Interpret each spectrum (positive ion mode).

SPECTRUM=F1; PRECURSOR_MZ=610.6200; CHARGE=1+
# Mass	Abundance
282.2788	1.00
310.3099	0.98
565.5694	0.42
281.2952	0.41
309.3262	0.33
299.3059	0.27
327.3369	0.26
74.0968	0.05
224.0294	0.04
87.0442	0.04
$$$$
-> No confident match or formula. Observed at 411 s.

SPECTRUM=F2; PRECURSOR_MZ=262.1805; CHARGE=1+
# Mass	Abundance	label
262.1802	1.00	C16H24NO2+ precursor
58.0657	0.25	C3H8N+
189.0912	0.05	C12H13O2+ (C4H11N lost)
57.0704	0.05	C4H9+
147.0809	0.02	C10H11O+
245.1522	0.02
221.0932	0.02
209.1159	0.01
227.1284	0.01
170.1018	0.01
150.8808	0.01
95.0857	0.01	C7H11+
145.0504	0.01
$$$$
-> The ion is C16H24NO2+. Observed at 416 s.

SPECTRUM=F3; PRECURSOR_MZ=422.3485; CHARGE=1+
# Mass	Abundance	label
195.1231	1.00	C8H19O5+
89.0600	0.90
73.0288	0.85	C3H5O2+
57.0705	0.55	C4H9+
133.0862	0.52
71.0860	0.46	C5H11+
85.1015	0.40	C6H13+
377.3273	0.12	C21H45O5+ (CH3NO lost)
224.0295	0.11
90.9769	0.10
64.9780	0.10
349.7794	0.07
223.1168	0.07	C9H19O6+
235.9536	0.06
99.1172	0.06	C7H15+
55.9935	0.05
$$$$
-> Likely formula C22H44O6 ([M+NH4]+, ion C22H48NO6+). Class: Carboxylic acids and derivatives. Observed at 423 s.
Possible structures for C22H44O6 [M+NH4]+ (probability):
- CCCCCCCCCCCCCOCCOCCOCCOCCOC=O (in silico), p=0.20
- not listed, p=0.80

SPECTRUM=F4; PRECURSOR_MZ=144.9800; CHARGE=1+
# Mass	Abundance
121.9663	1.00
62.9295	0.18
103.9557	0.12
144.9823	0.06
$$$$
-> Not annotated. Observed at 429 s.

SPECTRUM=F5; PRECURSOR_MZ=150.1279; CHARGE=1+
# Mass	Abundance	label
150.1281	1.00	C10H16N+ precursor
91.0544	1.00	C7H7+ (C3H9N lost)
67.0296	0.46
58.0657	0.13	C3H8N+ (C7H8 lost)
109.0763	0.10
108.0685	0.07
106.0735	0.06
110.0718	0.06
111.0792	0.05
107.0605	0.04
68.0499	0.04
123.0806	0.04
105.0700	0.03
92.0578	0.03
108.9042	0.03
$$$$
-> The ion is C10H16N+. Class: Benzene and substituted derivatives. Observed at 431 s.

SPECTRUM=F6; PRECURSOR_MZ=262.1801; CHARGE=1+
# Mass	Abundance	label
262.1801	1.00	C16H24NO2+ precursor
58.0657	0.27	C3H8N+
189.0909	0.08	C12H13O2+ (C4H11N lost)
57.0703	0.06	C4H9+
245.1549	0.02	C16H21O2+ (NH3 lost)
157.0751	0.02
206.1176	0.01	C12H16NO2+ (C4H8 lost)
165.0909	0.01	C10H13O2+ (C6H11N lost)
161.0960	0.01	C11H13O+
187.0898	0.01
112.9831	0.01
66.0588	0.01
115.8417	0.01
101.8717	0.01
$$$$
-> The ion is C16H24NO2+. Observed at 439 s.

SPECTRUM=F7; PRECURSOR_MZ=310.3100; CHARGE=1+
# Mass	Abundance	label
310.3099	1.00	C20H40NO+ precursor
268.3000	0.30	C18H38N+ (C2H2O lost)
83.0857	0.25	C6H11+
69.0702	0.24	C5H9+
97.1013	0.21	C7H13+
60.0449	0.19	C2H6NO+
71.0859	0.17	C5H11+
130.0500	0.14
111.1169	0.14	C8H15+
85.0287	0.14
85.1014	0.14	C6H13+
57.0705	0.13	C4H9+
106.9509	0.06
270.2791	0.05	C17H36NO+ (C3H4 lost)
55.0549	0.05	C4H7+
269.0902	0.04
125.1322	0.04	C9H17+
90.9766	0.04
$$$$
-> The ion is C20H40NO+. Observed at 443 s.
Possible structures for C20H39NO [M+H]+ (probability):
- N-[(Z)-octadec-9-enyl]acetamide, CCCCCCCCC=CCCCCCCCCNC(C)=O, p=0.30
- not listed, p=0.70

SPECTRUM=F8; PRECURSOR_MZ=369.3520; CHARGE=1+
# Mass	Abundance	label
369.3520	1.00	C27H45+ precursor
147.1172	0.76	C11H15+
161.1328	0.66	C12H17+
135.1170	0.63	C10H15+
109.1012	0.61	C8H13+
95.0858	0.56	C7H11+
81.0701	0.39	C6H9+
90.9768	0.39
83.0856	0.29	C6H11+
175.1482	0.27	C13H19+
121.1013	0.25	C9H13+
149.1327	0.23	C11H17+
119.0855	0.21	C9H11+
133.1013	0.21	C10H13+
123.1169	0.21	C9H15+
97.1013	0.20	C7H13+
215.1801	0.20	C16H23+
189.1637	0.19	C14H21+
$$$$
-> The ion is C27H45+. Class: Steroids and steroid derivatives. Observed at 448 s.

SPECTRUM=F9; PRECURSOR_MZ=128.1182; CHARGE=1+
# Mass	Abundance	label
111.0918	1.00	C6H11N2+ (NH3 lost)
70.0656	0.26	C4H8N+ (C2H6N2 lost)
128.1183	0.12	C6H14N3+ precursor
85.0762	0.10	C4H9N2+ (C2H5N lost)
59.0609	0.08	C2H7N2+ (C4H7N lost)
86.0966	0.07	C5H12N+ (CH2N2 lost)
84.0446	0.06
83.0607	0.06	C4H7N2+ (C2H7N lost)
60.0450	0.05
58.0656	0.04	C3H8N+ (C3H6N2 lost)
86.0603	0.04
112.0948	0.03
87.0920	0.03
$$$$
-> The ion is C6H14N3+. Observed at 454 s.
Possible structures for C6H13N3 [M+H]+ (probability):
- 2-(2-methyl-4,5-dihydroimidazol-1-yl)ethanamine, CC1=NCCN1CCN, p=0.10
- not listed, p=0.90

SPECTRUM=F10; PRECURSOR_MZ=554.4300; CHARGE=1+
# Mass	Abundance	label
89.0598	1.00	C4H9O2+
73.0287	0.97	C3H5O2+
133.0860	0.80	C6H13O3+
71.0859	0.46	C5H11+
57.0704	0.44	C4H9+
59.0496	0.40	C3H7O+
85.1013	0.33	C6H13+
57.0340	0.30	C3H5O+
224.0301	0.17
327.2007	0.17	C14H31O8+
282.2774	0.13
177.1120	0.12	C8H17O4+
157.1221	0.10	C9H17O2+
117.0914	0.09	C6H13O2+
472.2024	0.07
80.0668	0.06
56.9808	0.05
$$$$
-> Likely formula C28H56O9 ([M+NH4]+, ion C28H60NO9+). Observed at 456 s.
Possible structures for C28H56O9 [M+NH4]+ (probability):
- CCCCCCCCCCCCCC(=O)OCCOCCOCCOCCOCCOCCOCCO, p=0.13
- not listed, p=0.87

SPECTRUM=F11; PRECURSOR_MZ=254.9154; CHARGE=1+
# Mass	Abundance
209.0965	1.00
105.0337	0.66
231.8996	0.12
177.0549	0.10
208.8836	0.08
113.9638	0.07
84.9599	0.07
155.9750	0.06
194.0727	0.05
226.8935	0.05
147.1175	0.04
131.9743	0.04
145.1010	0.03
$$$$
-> Not annotated. Observed at 468 s.

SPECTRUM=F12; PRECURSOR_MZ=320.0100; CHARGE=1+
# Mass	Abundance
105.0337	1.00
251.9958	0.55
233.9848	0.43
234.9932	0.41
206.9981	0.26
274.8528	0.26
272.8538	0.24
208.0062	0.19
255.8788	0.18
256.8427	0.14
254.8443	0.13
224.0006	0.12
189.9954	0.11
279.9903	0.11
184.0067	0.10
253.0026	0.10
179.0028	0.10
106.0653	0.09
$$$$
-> Unknown. Observed at 473 s.

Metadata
Source: Homo sapiens
MS platform: Q Exactive
Extract: methanol
Method: C18 positive ESI, Q Exactive
Material: urine
Clinical group: healthy
Project: Amerindians UrbanizationGradient
Tags: feces, urine, skin, urban
Repository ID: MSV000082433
